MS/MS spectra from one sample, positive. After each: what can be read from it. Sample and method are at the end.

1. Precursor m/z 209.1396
55.018 4 C3H3O+ loss of C7H14N4
57.071 4 C4H9+ loss of C6H8N4O
111.067 17 C4H7N4+ loss of C6H10O
125.082 100 C5H9N4+ loss of C5H8O
167.093 16 C7H11N4O+ loss of C3H6
173.036 4
183.920 1
191.047 13
Call: Ion formula probably C10H17N4O+. Retention time: 17 s.

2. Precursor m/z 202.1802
57.071 3
62.061 33 C2H8NO+ loss of C9H16O
81.071 2 C6H9+ loss of C5H15NO2
83.086 1 C6H11+ loss of C5H13NO2
84.081 2 C5H10N+ tetrahydropyridinium (piperidine type)
85.065 6 C5H9O+ loss of C6H15NO
88.076 1 C4H10NO+ loss of C7H14O
102.092 75 C5H12NO+ loss of C6H12O
123.117 4 C9H15+ loss of C2H9NO2
146.118 3 C7H16NO2+ loss of C4H8
202.180 100 precursor
Call: [M+H]+, C11H23NO2, CC1(C)CC(O)CC(C)(C)N1CCO, 4-Hydroxy-1-(2-hydroxyethyl)-2,2,6,6-tetramethylpiperidine [level 2]. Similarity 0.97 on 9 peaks. Retention time: 38 s.

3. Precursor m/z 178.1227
58.066 35 C3H8N+ loss of C8H8O
59.074 3
88.022 6
91.055 24 C7H7+ loss of C4H9NO
119.049 83 C8H7O+ loss of C3H9N
178.122 100 precursor
Call: Ion formula C11H16NO+; adduct and structure open. Retention time: 38 s.
Possible structures for C11H16NO [M]+ (probability): (3-formylphenyl)methyl-trimethylazanium, C[N+](C)(C)Cc1cccc(C=O)c1: 0.34 | (2-formylphenyl)methyl-trimethylazanium, C[N+](C)(C)Cc1ccccc1C=O: 0.27 | trimethyl(phenacyl)azanium, C[N+](C)(C)CC(=O)c1ccccc1: 0.16 | (4-formylphenyl)methyl-trimethylazanium, C[N+](C)(C)Cc1ccc(C=O)cc1: 0.04 | other: 0.19

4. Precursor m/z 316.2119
62.061 7 C2H8NO+
81.070 6 C6H9+
84.081 4
87.045 3
102.092 100 C5H12NO+
115.039 3
123.117 22 C9H15+ loss of C7H15NO5
128.107 5 C7H14NO+ loss of C9H16O4
157.100 3
253.135 3
314.201 3
316.212 14 precursor
Call: Ion C16H30NO5+, likely [M+H]+ of C16H29NO5; structure open. Retention time: 123 s.
Possible structures for C16H29NO5 [M+H]+ (probability): COC(=O)CCC(=O)OCCN1C(C)(C)CC(O)CC1(C)C: 0.11 | CC1(C)CC(OC(=O)CCCC(=O)O)CC(C)(C)N1CCO (in silico): 0.03 | COC(=O)CCC(=O)OC1CC(C)(C)N(CCO)C(C)(C)C1 (in silico): 0.03 | other: 0.83

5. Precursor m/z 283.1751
87.045 2 C4H7O2+ loss of C8H20O5
89.060 100 C4H9O2+ (*CCOCCO)
107.071 2
133.086 24 C6H13O3+ (*CCOCCOCCO)
177.112 2 C8H17O4+ (*CCOCCOCCOCCO)
195.123 1 C8H19O5+ (*OCCOCCOCCOCCO)
267.000 2
268.977 15
Call: [M+H]+ of Hexaethylene glycol (C12H26O7); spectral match. OCCOCCOCCOCCOCCOCCO. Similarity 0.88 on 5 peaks. Retention time: 130 s.

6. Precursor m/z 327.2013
55.982 4
84.877 6
89.060 100 C4H9O2+ (*CCOCCO)
98.985 14
133.086 27 C6H13O3+ (*CCOCCOCCO)
194.868 6
Call: heptaethylene glycol, OCCOCCOCCOCCOCCOCCOCCO; C14H30O8, [M+H]+. No standard was run. Retention time: 153 s.
Possible structures for C14H30O8 [M+H]+ (probability): heptaethylene glycol, OCCOCCOCCOCCOCCOCCOCCO: 0.97 | other: 0.03

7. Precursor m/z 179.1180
57.071 2
59.050 2
69.034 8 C4H5O+ loss of C6H10N2
70.066 3
83.031 2
94.065 9 C6H8N+ loss of C4H7NO
109.101 3
134.096 7 C9H12N+ loss of CH3NO
135.081 2
152.107 100 C9H14NO+ loss of HCN
155.975 2
161.073 2
161.095 3
179.118 11 precursor
Call: Ion formula C10H15N2O+; adduct and structure open. Retention time: 163 s.

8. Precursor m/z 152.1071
60.933 5
67.055 14 C5H7+ loss of C4H7NO
69.034 19 C4H5O+ loss of C5H9N
70.066 16 C4H8N+ loss of C5H6O
70.942 5
81.071 7 C6H9+ loss of C3H5NO
83.060 6
104.051 5
109.101 8 C8H13+ loss of HNCO
118.963 5
134.097 34 C9H12N+ loss of H2O
152.107 100 precursor
Call: Ion formula C9H14NO+; adduct and structure open. Retention time: 165 s.

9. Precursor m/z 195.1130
50.069 4
69.034 6 C4H5O+ loss of C6H10N2O
71.050 5 C4H7O+ loss of C6H8N2O
89.060 18
98.060 7 C5H8NO+ loss of C5H7NO
100.076 8 C5H10NO+ loss of C5H5NO
110.060 27 C6H8NO+ loss of C4H7NO
126.056 4 C6H8NO2+ loss of C4H7N
127.063 21
128.071 100 C6H10NO2+ loss of C4H5N
136.049 4
138.066 24
168.102 4 C9H14NO2+ loss of HCN
195.113 12 precursor
Call: Ion formula C10H15N2O2+; adduct and structure open. Retention time: 181 s.

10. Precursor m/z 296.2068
85.066 31 C5H9O+
85.070 6
87.044 39 C4H7O2+
89.060 100 C4H9O2+
104.070 10
129.091 15 C7H13O2+ loss of C6H17NO4
133.086 22 C6H13O3+ loss of C7H17NO3
201.770 7
Call: Ion C13H30NO6+, likely [M+NH4]+ of C13H26O6; structure open. Retention time: 221 s.
Possible structures for C13H26O6 [M+NH4]+ (probability): C=CCOCCOCCOCCOCCOCCO: 0.49 | other: 0.51

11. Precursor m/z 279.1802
62.061 4
67.055 4 C5H7+
80.948 4
85.065 27 C5H9O+ loss of C8H18O5
87.045 41 C4H7O2+ loss of C9H20O4
89.060 100 C4H9O2+ loss of C9H18O4
123.951 4
129.091 11 C7H13O2+ loss of C6H14O4
133.086 17 C6H13O3+ loss of C7H14O3
149.022 6
219.054 18
Call: Ion C13H27O6+, likely [M+H]+ of C13H26O6; structure open. Retention time: 222 s.
Possible structures for C13H26O6 [M+H]+ (probability): C=CCOCCOCCOCCOCCOCCO: 0.17 | C=C(C)OCCOCCOCCOCCOCCO: 0.03 | other: 0.80

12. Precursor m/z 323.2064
51.006 5
85.065 34 C5H9O+
87.044 56 C4H7O2+
89.060 100 C4H9O2+
100.068 6
129.091 12 C7H13O2+ loss of C8H18O5
133.086 27 C6H13O3+ loss of C9H18O4
144.877 6
266.975 7
Call: Ion C15H31O7+, likely [M+H]+ of C15H30O7; structure open. Likely class: Organooxygen compounds. Retention time: 240 s.
Possible structures for C15H30O7 [M+H]+ (probability): C=CCOCCOCCOCCOCCOCCOCCO: 0.40 | C=C(C)OCCOCCOCCOCCOCCOCCO: 0.06 | other: 0.54

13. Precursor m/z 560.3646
68.980 4
73.065 8 C4H9O+
85.065 31 C5H9O+
87.045 52 C4H7O2+
89.060 100 C4H9O2+
101.051 4
129.091 17 C7H13O2+
133.086 37 C6H13O3+
177.113 8 C8H17O4+
199.798 4
287.056 4
Call: Ion C25H54NO12+, likely [M+NH4]+ of C25H50O12; structure open. Retention time: 300 s.
Possible structures for C25H50O12 [M+NH4]+ (probability): C=CCOCCOCCOCCOCCOCCOCCOCCOCCOCCOCCOCCO: 0.44 | CC(C)(C)OC(=O)CCOCCOCCOCCOCCOCCOCCOCCOCCOCCO: 0.05 | C=C(C)OCCOCCOCCOCCOCCOCCOCCOCCOCCOCCOCCO (in silico): 0.03 | other: 0.48

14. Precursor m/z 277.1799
95.086 16 C7H11+ loss of C10H14O3
97.065 14 C6H9O+ loss of C11H16O2
109.065 57 C7H9O+ loss of C10H16O2
111.080 18 C7H11O+ loss of C10H14O2
121.101 66 C9H13+ loss of C8H12O3
123.081 82 C8H11O+ loss of C9H14O2
139.112 30 C9H15O+ loss of C8H10O2
149.096 13 C10H13O+ loss of C7H12O2
157.100 13
167.107 15 C10H15O2+ loss of C7H10O
173.132 21 C13H17+ loss of C4H8O3
213.164 43 C16H21+ loss of CH2O2 + H2O
231.174 100 C16H23O+ loss of CH2O2
277.181 66 precursor
Call: Ion formula C17H25O3+; adduct and structure open. Retention time: 339 s.

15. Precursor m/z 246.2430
57.070 5 C4H9+ loss of C10H23NO2
70.066 6
70.935 3
88.076 13
102.092 4
106.086 12
221.031 9
228.231 9
246.243 100 precursor
Call: Ion formula C14H32NO2+; adduct and structure open. Retention time: 342 s.

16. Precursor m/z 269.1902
55.027 3
73.065 13 C4H9O+ loss of C15H16
155.085 6 C12H11+ loss of C7H14O
169.100 5
182.109 10 C14H14+•
197.132 100 C15H17+ loss of C4H8O
209.133 6 C16H17+ loss of C3H8O
251.179 5 C19H23+ loss of H2O
269.189 50 precursor
Call: Ion formula C19H25O+; adduct and structure open. Retention time: 402 s.

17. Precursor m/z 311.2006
93.071 20 C7H9+
95.086 17 C7H11+
145.101 72 C11H13+ loss of C10H14O2
159.117 87 C12H15+ loss of C9H12O2
171.117 19 C13H15+ loss of C8H12O2
183.117 27 C14H15+ loss of C7H12O2
195.117 25 C15H15+ loss of C6H12O2
197.132 16 C15H17+ loss of C6H10O2
209.133 77 C16H17+ loss of C5H10O2
219.126 21
223.148 55 C17H19+ loss of C4H8O2
250.171 16
265.195 96 C20H25+ loss of CH2O2
311.200 100 precursor
Call: Ion formula C21H27O2+; adduct and structure open. Retention time: 419 s.

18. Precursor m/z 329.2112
59.050 32 C3H7O+
95.086 11 C7H11+
145.101 30 C11H13+ loss of C10H16O3
169.101 30 C13H13+ loss of C8H16O3
171.117 19 C13H15+ loss of C8H14O3
183.117 12 C14H15+ loss of C7H14O3
187.112 19 C13H15O+ loss of C8H14O2
197.132 18 C15H17+ loss of C6H12O3
209.133 31 C16H17+ loss of C5H12O3
225.164 25 C17H21+ loss of C4H8O3
265.195 34
283.205 18
311.200 100 C21H27O2+ loss of H2O
329.211 17 precursor
Call: Ion formula C21H29O3+; adduct and structure open. Retention time: 420 s.

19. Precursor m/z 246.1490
55.019 16 C3H3O+ loss of C12H17NO
70.066 6 C4H8N+ loss of C11H12O2
73.017 4
86.061 100 C4H8NO+ loss of C11H12O
94.988 4
98.060 62 C5H8NO+ loss of C10H12O
121.974 4
161.096 72 C11H13O+ loss of C4H7NO
246.148 16 precursor
Call: Ion C15H20NO2+, likely [M+H]+ of C15H19NO2; structure open. Likely class: Organooxygen compounds. Retention time: 421 s.

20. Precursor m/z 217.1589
80.948 7
81.070 7 C6H9+ loss of C9H12O
93.034 35 C6H5O+ loss of C9H16
93.070 5 C7H9+ loss of C8H12O
95.086 10 C7H11+ loss of C8H10O
98.060 5
109.101 32 C8H13+ loss of C7H8O
111.044 7
123.117 29 C9H15+ loss of C6H6O
143.086 5 C11H11+ loss of C4H10O
155.070 7
173.081 4
199.148 7 C15H19+ loss of H2O
217.159 100 precursor
Call: Ion formula C15H21O+; adduct and structure open. Retention time: 424 s.

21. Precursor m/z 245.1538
78.979 7
91.054 18 C7H7+ loss of C9H14O2
105.070 21 C8H9+ loss of C8H12O2
107.086 8 C8H11+ loss of C8H10O2
119.086 6 C9H11+ loss of C7H10O2
143.085 49 C11H11+ loss of C5H10O2
145.101 9 C11H13+ loss of C5H8O2
157.101 21 C12H13+ loss of C4H8O2
171.117 10 C13H15+ loss of C3H6O2
190.094 7
199.148 100 C15H19+ loss of CH2O2
200.155 7
201.164 9 C15H21+ loss of CO2
245.154 59 precursor
Call: Ion formula C16H21O2+; adduct and structure open. Retention time: 424 s.
Possible structures (probability): Fenestrel, CCC1C(c2ccccc2)=CCC(C(=O)O)C1C as [M+H]+: 0.35 | C=C1C(O)CCC2(C)CC3OC(=O)C4(CC4)C3CC12 as [M+H-H2O]+: 0.03 | other: 0.62

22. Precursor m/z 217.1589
80.948 17
81.071 10 C6H9+ loss of C9H12O
93.034 11 C6H5O+ loss of C9H16
95.086 36 C7H11+ loss of C8H10O
98.061 11
107.086 9 C8H11+ loss of C7H10O
109.101 43 C8H13+ loss of C7H8O
111.044 9
123.117 13 C9H15+ loss of C6H6O
135.081 10 C9H11O+ loss of C6H10
143.086 9 C11H11+ loss of C4H10O
155.070 12
199.148 16 C15H19+ loss of H2O
217.159 100 precursor
Call: Ion formula C15H21O+; adduct and structure open. Retention time: 448 s.

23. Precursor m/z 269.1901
55.055 3
73.065 11 C4H9O+ loss of C15H16
155.085 10 C12H11+ loss of C7H14O
169.101 6 C13H13+ loss of C6H12O
171.080 4
182.108 8
195.117 4
197.112 4
197.133 100 C15H17+ loss of C4H8O
209.132 5 C16H17+ loss of C3H8O
219.916 5
226.134 3
251.179 8
269.190 45 precursor
Call: Ion formula C19H25O+; adduct and structure open. Retention time: 449 s.

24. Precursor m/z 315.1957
95.086 9 C7H11+
107.086 11 C8H11+
161.096 9 C11H13O+ loss of C9H14O2
195.117 11 C15H15+ loss of C5H12O3
213.127 56 C15H17O+ loss of C5H10O2
227.179 9 C17H23+ loss of C3H4O3
241.195 20
251.179 38 C19H23+ loss of CH2O2 + H2O
254.165 13
259.133 16 C16H19O3+ loss of C4H8
269.190 76 C19H25O+ loss of CH2O2
287.200 16
297.184 15
315.195 100 precursor
Call: Ion formula C20H27O3+; adduct and structure open. Retention time: 457 s.

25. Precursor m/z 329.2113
59.050 38 C3H7O+
69.070 9 C5H9+
95.086 8 C7H11+
145.101 42 C11H13+ loss of C10H16O3
169.101 30 C13H13+ loss of C8H16O3
171.117 23 C13H15+ loss of C8H14O3
183.117 11 C14H15+ loss of C7H14O3
197.133 14 C15H17+ loss of C6H12O3
209.133 31 C16H17+ loss of C5H12O3
223.148 9
225.164 27 C17H21+ loss of C4H8O3
265.195 32 C20H25+ loss of CH2O2 + H2O
283.206 23 C20H27O+ loss of CH2O2
311.200 100 C21H27O2+ loss of H2O
Call: Ion formula C21H29O3+; adduct and structure open. Retention time: 457 s.

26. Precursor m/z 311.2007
93.070 18 C7H9+
107.086 14 C8H11+
145.101 70 C11H13+ loss of C10H14O2
157.101 14 C12H13+ loss of C9H14O2
159.117 86 C12H15+ loss of C9H12O2
171.117 22 C13H15+ loss of C8H12O2
183.117 28 C14H15+ loss of C7H12O2
195.117 24 C15H15+ loss of C6H12O2
197.133 17 C15H17+ loss of C6H10O2
209.133 83 C16H17+ loss of C5H10O2
223.148 60 C17H19+ loss of C4H8O2
250.171 16
265.195 97 C20H25+ loss of CH2O2
311.200 100 precursor
Call: Ion formula C21H27O2+; adduct and structure open. Retention time: 457 s.

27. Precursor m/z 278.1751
57.070 10 C4H9+
86.061 18 C4H8NO+ loss of C12H16O2
99.004 2
112.076 11 C6H10NO+ loss of C10H14O2
137.060 3
182.120 2
193.122 100 C12H17O2+ loss of C4H7NO
278.174 3 precursor
Call: Ion C16H24NO3+, likely [M+H]+ of C16H23NO3; structure open. Retention time: 459 s.

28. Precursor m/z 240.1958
55.055 10 C4H7+ loss of C10H19NO2
67.055 38 C5H7+ loss of C9H19NO2
69.070 14 C5H9+ loss of C9H17NO2
79.055 11 C6H7+ loss of C8H19NO2
81.070 51 C6H9+ loss of C8H17NO2
83.086 15 C6H11+ loss of C8H15NO2
93.070 23 C7H9+ loss of C7H17NO2
95.086 100 C7H11+ loss of C7H15NO2
107.086 14 C8H11+ loss of C6H15NO2
109.101 16 C8H13+ loss of C6H13NO2
121.101 27 C9H13+ loss of C5H13NO2
135.117 15 C10H15+ loss of C4H11NO2
187.149 14 C14H19+ loss of 2 H2O + NH3
223.170 14 C14H23O2+ loss of NH3
Call: Ion formula C14H26NO2+; adduct and structure open. Retention time: 473 s.

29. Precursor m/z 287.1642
69.070 14 C5H9+
115.076 11 C6H11O2+ loss of C12H12O
121.065 84 C8H9O+ loss of C10H14O2
145.065 16 C10H9O+ loss of C8H14O2
147.080 43 C10H11O+ loss of C8H12O2
159.081 17 C11H11O+ loss of C7H12O2
161.096 18 C11H13O+ loss of C7H10O2
171.081 12 C12H11O+ loss of C6H12O2
173.096 16 C12H13O+ loss of C6H10O2
185.096 71 C13H13O+ loss of C5H10O2
199.111 17 C14H15O+ loss of C4H8O2
218.946 18
241.159 100 C17H21O+ loss of CH2O2
287.165 27 precursor
Call: Ion formula C18H23O3+; adduct and structure open. Retention time: 478 s.

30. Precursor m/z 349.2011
93.070 6 C7H9+
107.086 8 C8H11+
109.101 5 C8H13+
135.116 7 C10H15+
163.075 10 C10H11O2+ loss of C10H18O3
175.112 14 C12H15O+ loss of C8H14O4
187.148 10 C14H19+ loss of C6H10O5
211.113 8
221.117 6 C13H17O3+ loss of C7H12O2
225.164 7 C17H21+ loss of C3H8O5
239.180 7 C18H23+ loss of C2H6O5
267.175 28 C19H23O+ loss of CH6O4
285.185 100 C19H25O2+ loss of CH2O2 + H2O
303.195 14
Call: Ion C20H29O5+, likely [M+H]+ of C20H28O5; structure open. Retention time: 481 s.

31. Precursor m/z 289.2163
95.086 29 C7H11+ loss of C12H18O2
107.086 24 C8H11+ loss of C11H18O2
109.101 30 C8H13+ loss of C11H16O2
119.086 24 C9H11+ loss of C10H18O2
121.101 100 C9H13+ loss of C10H16O2
147.117 45 C11H15+ loss of C8H14O2
173.133 43 C13H17+ loss of C6H12O2
189.128 24 C13H17O+ loss of C6H12O
207.138 37 C13H19O2+ loss of C6H10
215.143 36 C15H19O+ loss of C4H10O
219.138 22 C14H19O2+ loss of C5H10
243.210 32
271.205 73
289.215 61 precursor
Call: Ion formula C19H29O2+; adduct and structure open. Retention time: 493 s.

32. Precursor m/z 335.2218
109.102 10 C8H13+
121.101 14 C9H13+
123.117 12 C9H15+
147.117 16 C11H15+ loss of C9H16O4
169.122 6 C10H17O2+ loss of C10H14O2
173.096 40 C12H13O+ loss of C8H18O3
175.112 12 C12H15O+ loss of C8H16O3
207.138 7 C13H19O2+ loss of C7H12O2
215.143 12 C15H19O+ loss of C5H12O3
219.102 57 C13H15O3+ loss of C7H16O
243.211 14 C18H27+ loss of C2H4O4
253.195 8 C19H25+ loss of CH6O4
271.206 100 C19H27O+ loss of CH2O2 + H2O
289.216 38 C19H29O2+ loss of CH2O2
Call: Ion C20H31O4+, likely [M+H]+ of C20H30O4; structure open. Retention time: 493 s.

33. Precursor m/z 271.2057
95.086 8 C7H11+ loss of C12H16O
97.065 11 C6H9O+ loss of C13H18
121.101 9 C9H13+ loss of C10H14O
143.085 18 C11H11+ loss of C8H16O
147.116 11 C11H15+ loss of C8H12O
157.101 9 C12H13+ loss of C7H14O
173.133 28 C13H17+ loss of C6H10O
177.127 7 C12H17O+ loss of C7H10
185.132 5 C14H17+ loss of C5H10O
191.143 27 C13H19O+ loss of C6H8
199.148 100 C15H19+ loss of C4H8O
203.143 14 C14H19O+ loss of C5H8
245.190 10 C17H25O+ loss of C2H2
255.211 28
Call: Ion formula C19H27O+; adduct and structure open. Retention time: 507 s.
Possible structures (probability): Dehydroepiandrosterone, CC12CCC3C(CC=C4CC(O)CCC43C)C1CCC2=O as [M+H-H2O]+: 0.38 | CC12CCC3C(CCC4CC(OO)CCC43C)C1CCC2=O as [M+H-2H2O]+: 0.14 | other: 0.48

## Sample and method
Acquired on: Q Exactive HF
Run type: blank
Data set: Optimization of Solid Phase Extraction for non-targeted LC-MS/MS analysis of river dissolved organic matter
